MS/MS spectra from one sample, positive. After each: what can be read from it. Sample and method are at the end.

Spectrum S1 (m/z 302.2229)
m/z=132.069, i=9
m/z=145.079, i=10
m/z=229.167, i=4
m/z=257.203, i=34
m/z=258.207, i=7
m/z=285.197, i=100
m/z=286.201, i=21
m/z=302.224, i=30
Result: Likely formula C18H27N3O ([M+H]+, ion C18H28N3O+). Confidence 0.92. Eluted at 3.9 min.
Assigned peaks: m/z 229.167 C15H21N2+ loss of C3H7NO; m/z 257.203 C17H25N2+ loss of CH3NO; m/z 285.197 C18H25N2O+ loss of NH3; m/z 302.224 C18H28N3O+ precursor
Candidates for C18H27N3O [M+H]+, with the chance of each: NC(=O)CCCCCCCCCCc1nc2ccccc2[nH]1 (in silico) 21%; not listed 79%

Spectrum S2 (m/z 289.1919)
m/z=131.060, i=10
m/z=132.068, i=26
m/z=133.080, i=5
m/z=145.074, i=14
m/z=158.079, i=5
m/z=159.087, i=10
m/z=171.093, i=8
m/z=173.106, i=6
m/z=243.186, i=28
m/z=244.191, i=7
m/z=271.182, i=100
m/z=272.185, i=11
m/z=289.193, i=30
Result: Likely formula C17H24N2O2 ([M+H]+, ion C17H25N2O2+). Confidence 0.95. Eluted at 4.0 min.
Assigned peaks: m/z 131.060 C8H7N2+; m/z 145.074 C9H9N2+; m/z 171.093 C11H11N2+; m/z 173.106 C11H13N2+; m/z 243.186 C16H23N2+ loss of CH2O2; m/z 271.182 C17H23N2O+ loss of H2O; m/z 289.193 C17H25N2O2+ precursor
Candidates for C17H24N2O2 [M+H]+, with the chance of each: O=C(O)CCCCCCCCCc1nc2ccccc2[nH]1 (in silico) 19%; not listed 81%

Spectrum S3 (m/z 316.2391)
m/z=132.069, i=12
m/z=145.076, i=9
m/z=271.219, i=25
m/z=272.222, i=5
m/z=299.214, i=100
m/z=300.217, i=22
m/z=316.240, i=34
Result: Likely formula C19H29N3O ([M+H]+, ion C19H30N3O+). Confidence 0.98. Eluted at 4.2 min.
Assigned peaks: m/z 145.076 C9H9N2+; m/z 271.219 C18H27N2+ loss of CH3NO; m/z 299.214 C19H27N2O+ loss of NH3; m/z 316.240 C19H30N3O+ precursor
Candidates for C19H29N3O [M+H]+, with the chance of each: NC(=O)CCCCCCCCCCCc1nc2ccccc2[nH]1 (in silico) 21%; not listed 79%

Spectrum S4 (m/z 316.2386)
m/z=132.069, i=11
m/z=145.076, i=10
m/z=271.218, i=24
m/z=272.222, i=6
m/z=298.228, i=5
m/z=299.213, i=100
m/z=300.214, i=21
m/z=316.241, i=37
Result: Likely formula C19H29N3O ([M+H]+, ion C19H30N3O+). Confidence 0.98. Eluted at 4.2 min.
Assigned peaks: m/z 145.076 C9H9N2+; m/z 271.218 C18H27N2+ loss of CH3NO; m/z 298.228 C19H28N3+ loss of H2O; m/z 299.213 C19H27N2O+ loss of NH3; m/z 316.241 C19H30N3O+ precursor
Candidates for C19H29N3O [M+H]+, with the chance of each: NC(=O)CCCCCCCCCCCc1nc2ccccc2[nH]1 (in silico) 21%; not listed 79%

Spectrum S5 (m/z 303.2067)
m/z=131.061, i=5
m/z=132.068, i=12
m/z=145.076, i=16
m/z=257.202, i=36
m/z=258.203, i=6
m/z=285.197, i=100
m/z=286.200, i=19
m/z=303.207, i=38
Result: Likely formula C18H26N2O2 ([M+H]+, ion C18H27N2O2+). Confidence 0.96. Eluted at 4.3 min.
Assigned peaks: m/z 131.061 C8H7N2+; m/z 145.076 C9H9N2+; m/z 257.202 C17H25N2+ loss of CH2O2; m/z 285.197 C18H25N2O+ loss of H2O; m/z 303.207 C18H27N2O2+ precursor
Candidates for C18H26N2O2 [M+H]+, with the chance of each: O=C(O)CCCCCCCCCCc1nc2ccccc2[nH]1 (in silico) 22%; not listed 78%

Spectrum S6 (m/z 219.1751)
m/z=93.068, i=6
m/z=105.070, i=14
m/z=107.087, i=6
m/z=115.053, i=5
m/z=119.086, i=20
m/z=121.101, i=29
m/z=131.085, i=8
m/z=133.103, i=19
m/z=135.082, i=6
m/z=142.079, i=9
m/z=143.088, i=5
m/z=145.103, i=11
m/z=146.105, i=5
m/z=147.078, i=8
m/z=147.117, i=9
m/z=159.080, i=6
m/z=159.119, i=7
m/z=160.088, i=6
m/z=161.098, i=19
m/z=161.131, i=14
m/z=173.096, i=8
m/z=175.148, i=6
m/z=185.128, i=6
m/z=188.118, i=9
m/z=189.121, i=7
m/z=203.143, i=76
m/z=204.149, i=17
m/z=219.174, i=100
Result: Ion formula C15H23O+; adduct and structure open. Class: Benzene and substituted derivatives. Confidence 1.00. Eluted at 4.4 min.
Assigned peaks: m/z 93.068 C7H9+; m/z 105.070 C8H9+; m/z 107.087 C8H11+; m/z 115.053 C9H7+; m/z 119.086 C9H11+; m/z 121.101 C9H13+ loss of C6H10O; m/z 131.085 C10H11+ loss of C5H12O; m/z 133.103 C10H13+ loss of C5H10O; m/z 135.082 C9H11O+ loss of C6H12; m/z 145.103 C11H13+ loss of C4H10O; m/z 147.117 C11H15+ loss of C4H8O; m/z 159.119 C12H15+ loss of C3H8O; m/z 161.098 C11H13O+ loss of C4H10; m/z 161.131 C12H17+ loss of C3H6O; m/z 175.148 C13H19+ loss of C2H4O; m/z 203.143 C14H19O+ loss of CH4; m/z 219.174 C15H23O+ precursor

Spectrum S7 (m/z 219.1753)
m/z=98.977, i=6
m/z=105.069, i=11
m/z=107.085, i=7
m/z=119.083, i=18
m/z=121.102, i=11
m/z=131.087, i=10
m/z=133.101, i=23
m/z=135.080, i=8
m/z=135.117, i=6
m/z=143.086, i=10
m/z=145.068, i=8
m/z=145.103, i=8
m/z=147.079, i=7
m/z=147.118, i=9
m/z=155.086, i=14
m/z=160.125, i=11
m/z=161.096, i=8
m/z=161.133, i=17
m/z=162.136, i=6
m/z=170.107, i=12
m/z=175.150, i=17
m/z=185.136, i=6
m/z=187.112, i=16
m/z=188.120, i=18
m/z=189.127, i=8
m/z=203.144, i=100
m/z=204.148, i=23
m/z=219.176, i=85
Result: Best ion formula, uncertain: C15H23O+. Confidence 0.87. Eluted at 4.4 min.
Assigned peaks: m/z 105.069 C8H9+; m/z 107.085 C8H11+; m/z 121.102 C9H13+ loss of C6H10O; m/z 131.087 C10H11+ loss of C5H12O; m/z 133.101 C10H13+ loss of C5H10O; m/z 135.080 C9H11O+ loss of C6H12; m/z 135.117 C10H15+ loss of C5H8O; m/z 145.103 C11H13+ loss of C4H10O; m/z 147.079 C10H11O+ loss of C5H12; m/z 147.118 C11H15+ loss of C4H8O; m/z 161.096 C11H13O+ loss of C4H10; m/z 161.133 C12H17+ loss of C3H6O; m/z 175.150 C13H19+ loss of C2H4O; m/z 189.127 C13H17O+ loss of C2H6; m/z 203.144 C14H19O+ loss of CH4; m/z 219.176 C15H23O+ precursor

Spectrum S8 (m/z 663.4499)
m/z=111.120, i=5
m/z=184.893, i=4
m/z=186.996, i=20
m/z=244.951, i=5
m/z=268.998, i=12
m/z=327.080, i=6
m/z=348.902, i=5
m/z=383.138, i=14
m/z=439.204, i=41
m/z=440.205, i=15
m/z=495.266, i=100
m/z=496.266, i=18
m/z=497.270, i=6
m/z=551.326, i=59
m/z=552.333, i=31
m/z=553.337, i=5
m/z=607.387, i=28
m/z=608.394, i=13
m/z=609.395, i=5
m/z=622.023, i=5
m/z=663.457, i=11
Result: [M+H]+ of C42H63O4P. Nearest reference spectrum Tris(2,4-di-tert-butylphenyl)phosphate, CC(C)(C)c1ccc(OP(=O)(Oc2ccc(C(C)(C)C)cc2C(C)(C)C)Oc2ccc(C(C)(C)C)cc2C(C)(C)C)c(C(C)(C)C)c1; the fit is partial, so an isomer is as likely. Class: Organic acids and derivatives > Organic phosphoric acids and derivatives. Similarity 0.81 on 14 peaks. Eluted at 9.1 min.
Assigned peaks: m/z 383.138 C22H24O4P+; m/z 439.204 C26H32O4P+; m/z 495.266 C30H40O4P+; m/z 551.326 C34H48O4P+; m/z 607.387 C38H56O4P+ loss of C4H8; m/z 663.457 C42H64O4P+ precursor

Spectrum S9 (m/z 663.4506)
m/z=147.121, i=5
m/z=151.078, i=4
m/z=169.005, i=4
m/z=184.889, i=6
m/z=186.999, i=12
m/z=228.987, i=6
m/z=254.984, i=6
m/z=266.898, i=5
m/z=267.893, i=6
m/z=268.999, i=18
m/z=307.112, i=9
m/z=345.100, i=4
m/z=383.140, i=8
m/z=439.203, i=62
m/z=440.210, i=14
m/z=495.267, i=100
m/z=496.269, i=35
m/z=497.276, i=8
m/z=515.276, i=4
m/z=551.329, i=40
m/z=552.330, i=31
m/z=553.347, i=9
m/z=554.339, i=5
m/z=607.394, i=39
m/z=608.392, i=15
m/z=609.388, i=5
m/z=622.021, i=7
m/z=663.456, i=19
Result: Formula C42H63O4P, ion [M+H]+. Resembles Tris(2,4-di-tert-butylphenyl)phosphate (CC(C)(C)c1ccc(OP(=O)(Oc2ccc(C(C)(C)C)cc2C(C)(C)C)Oc2ccc(C(C)(C)C)cc2C(C)(C)C)c(C(C)(C)C)c1) but not peak for peak; possibly an isomer. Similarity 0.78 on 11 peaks. Eluted at 9.1 min.
Assigned peaks: m/z 383.140 C22H24O4P+; m/z 439.203 C26H32O4P+; m/z 495.267 C30H40O4P+; m/z 497.276 C30H42O4P+; m/z 551.329 C34H48O4P+; m/z 607.394 C38H56O4P+ loss of C4H8; m/z 663.456 C42H64O4P+ precursor

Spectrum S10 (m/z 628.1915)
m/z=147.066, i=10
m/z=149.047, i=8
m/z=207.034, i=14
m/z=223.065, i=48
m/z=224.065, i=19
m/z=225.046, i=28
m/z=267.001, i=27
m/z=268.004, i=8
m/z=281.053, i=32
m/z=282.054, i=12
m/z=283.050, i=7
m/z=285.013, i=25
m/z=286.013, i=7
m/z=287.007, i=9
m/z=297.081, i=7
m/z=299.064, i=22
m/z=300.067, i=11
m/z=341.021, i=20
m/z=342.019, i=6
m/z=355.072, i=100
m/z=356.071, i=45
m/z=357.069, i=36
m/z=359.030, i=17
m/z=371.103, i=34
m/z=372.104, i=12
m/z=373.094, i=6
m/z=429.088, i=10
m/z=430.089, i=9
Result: Level 4: C27H34NO16+. Eluted at 9.8 min.
Assigned peaks: m/z 147.066 C6H11O4+; m/z 297.081 C10H17O10+; m/z 355.072 C8H19O15+; m/z 356.071 C7H18NO15+; m/z 429.088 C14H21O15+

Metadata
MS platform: impact
Sample metadata: extract: carbon solid-phase filter; material: sea surface water; method: injection 20 uL
Data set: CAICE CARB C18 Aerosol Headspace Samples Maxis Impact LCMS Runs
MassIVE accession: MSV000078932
